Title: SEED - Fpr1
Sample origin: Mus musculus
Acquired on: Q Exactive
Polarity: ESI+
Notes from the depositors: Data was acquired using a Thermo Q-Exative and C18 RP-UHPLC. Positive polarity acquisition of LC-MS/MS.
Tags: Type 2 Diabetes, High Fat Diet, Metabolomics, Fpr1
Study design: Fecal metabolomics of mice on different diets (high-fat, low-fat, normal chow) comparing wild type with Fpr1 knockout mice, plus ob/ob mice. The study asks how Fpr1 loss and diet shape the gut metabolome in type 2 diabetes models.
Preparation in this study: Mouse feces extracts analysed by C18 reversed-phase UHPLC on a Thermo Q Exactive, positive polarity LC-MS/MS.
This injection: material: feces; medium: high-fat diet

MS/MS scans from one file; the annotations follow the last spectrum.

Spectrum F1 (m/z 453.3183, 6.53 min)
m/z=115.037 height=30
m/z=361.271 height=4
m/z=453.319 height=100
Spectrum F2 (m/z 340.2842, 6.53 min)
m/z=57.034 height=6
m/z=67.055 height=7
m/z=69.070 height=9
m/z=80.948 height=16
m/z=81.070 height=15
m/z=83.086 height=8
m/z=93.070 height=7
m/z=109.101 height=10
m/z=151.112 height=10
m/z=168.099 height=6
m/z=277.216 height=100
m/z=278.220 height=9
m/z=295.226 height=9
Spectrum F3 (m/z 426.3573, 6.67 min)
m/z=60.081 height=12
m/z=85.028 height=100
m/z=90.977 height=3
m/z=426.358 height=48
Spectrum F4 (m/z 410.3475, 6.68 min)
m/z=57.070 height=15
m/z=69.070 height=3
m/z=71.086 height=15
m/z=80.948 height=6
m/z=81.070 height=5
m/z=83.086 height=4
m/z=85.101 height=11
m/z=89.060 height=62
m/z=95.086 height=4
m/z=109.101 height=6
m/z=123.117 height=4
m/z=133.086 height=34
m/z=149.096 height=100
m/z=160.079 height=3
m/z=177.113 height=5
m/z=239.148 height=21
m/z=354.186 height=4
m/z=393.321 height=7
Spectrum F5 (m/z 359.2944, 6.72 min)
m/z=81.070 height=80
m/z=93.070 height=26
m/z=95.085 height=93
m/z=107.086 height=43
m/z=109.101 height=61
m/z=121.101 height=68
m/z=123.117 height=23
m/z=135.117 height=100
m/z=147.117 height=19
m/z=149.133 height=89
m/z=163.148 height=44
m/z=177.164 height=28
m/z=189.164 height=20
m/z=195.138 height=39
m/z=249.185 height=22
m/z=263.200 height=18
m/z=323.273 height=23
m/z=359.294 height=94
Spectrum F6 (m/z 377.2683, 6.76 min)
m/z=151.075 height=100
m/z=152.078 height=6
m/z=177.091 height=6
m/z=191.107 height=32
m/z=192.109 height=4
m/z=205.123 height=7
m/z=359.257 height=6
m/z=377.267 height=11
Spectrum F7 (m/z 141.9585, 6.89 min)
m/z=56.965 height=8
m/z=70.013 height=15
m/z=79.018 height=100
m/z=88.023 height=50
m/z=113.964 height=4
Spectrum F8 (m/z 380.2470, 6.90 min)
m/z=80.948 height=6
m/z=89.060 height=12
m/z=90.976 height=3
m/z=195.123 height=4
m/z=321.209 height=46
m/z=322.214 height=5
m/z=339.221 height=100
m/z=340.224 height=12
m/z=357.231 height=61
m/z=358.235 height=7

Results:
F1 (453.3183): The ion is C24H46NaO6+. Estimated probability 0.92.
Peak assignments: m/z 115.037 C3H8NaO3+; m/z 361.271 C21H38NaO3+; m/z 453.319 C24H46NaO6+ (precursor)
Ranked candidates for C24H46O6 [M+Na]+: Sorbitan stearate, CCCCCCCCCCCCCCCCCC(=O)OCC(O)C1OCC(O)C1O (0.10); none of these (0.90)
F2 (340.2842): The ion is C20H38NO3+.
Peak assignments: m/z 57.034 C3H5O+; m/z 67.055 C5H7+; m/z 69.070 C5H9+; m/z 81.070 C6H9+; m/z 83.086 C6H11+; m/z 93.070 C7H9+; m/z 109.101 C8H13+; m/z 151.112 C10H15O+; m/z 277.216 C18H29O2+; m/z 295.226 C18H31O3+
Ranked candidates for C20H34O3 [M+NH4]+: 11-(5-pentylfuran-2-yl)undecanoic acid, CCCCCc1ccc(CCCCCCCCCCC(=O)O)o1 (0.38); CCCc1oc(CCCCCCCCCCC(=O)O)c(C)c1C (0.05); ethyl 9-(5-pentylfuran-2-yl)nonanoate, CCCCCc1ccc(CCCCCCCCC(=O)OCC)o1 (0.04); none of these (0.53)
F3 (426.3573): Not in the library, but it fragments like CAR 16:0 offset by +26.0157 = +C2H2. Likely C25H47NO4, observed as [M+H]+. Likely change: C2H2 more (two carbons and a double bond). The scaffold is a hypothesis.
Peak assignments: m/z 60.081 C3H10N+; m/z 85.028 C4H5O2+; m/z 426.358 C25H48NO4+ (precursor)
F4 (410.3475): Likely formula C21H44O6 ([M+NH4]+, ion C21H48NO6+). Likely class: Organooxygen compounds.
Peak assignments: m/z 57.070 C4H9+; m/z 71.086 C5H11+; m/z 81.070 C6H9+; m/z 85.101 C6H13+; m/z 109.101 C8H13+; m/z 149.096 C10H13O+; m/z 393.321 C21H45O6+
Ranked candidates for C21H44O6 [M+NH4]+: 2-[2-[2-[2-(2-undecoxyethoxy)ethoxy]ethoxy]ethoxy]ethanol, CCCCCCCCCCCOCCOCCOCCOCCOCCO (0.48); CCCCCCC(C)CCCOCCOCCOCCOCCOCCO (0.03); none of these (0.49)
F5 (359.2944): The ion is C24H39O2+. Estimated probability 1.00.
Peak assignments: m/z 81.070 C6H9+; m/z 93.070 C7H9+; m/z 95.085 C7H11+; m/z 107.086 C8H11+; m/z 109.101 C8H13+; m/z 121.101 C9H13+; m/z 123.117 C9H15+; m/z 135.117 C10H15+; m/z 147.117 C11H15+; m/z 149.133 C11H17+; m/z 163.148 C12H19+; m/z 177.164 C13H21+; m/z 189.164 C14H21+; m/z 195.138 C12H19O2+; m/z 249.185 C16H25O2+; m/z 263.200 C17H27O2+; m/z 323.273 C24H35+; m/z 359.294 C24H39O2+ (precursor)
F6 (377.2683): The ion is C23H37O4+. Likely class: Benzopyrans.
Peak assignments: m/z 151.075 C9H11O2+; m/z 177.091 C11H13O2+; m/z 191.107 C12H15O2+; m/z 205.123 C13H17O2+; m/z 359.257 C23H35O3+; m/z 377.267 C23H37O4+ (precursor)
F7 (141.9585): No annotation.
F8 (380.2470): Unassigned.
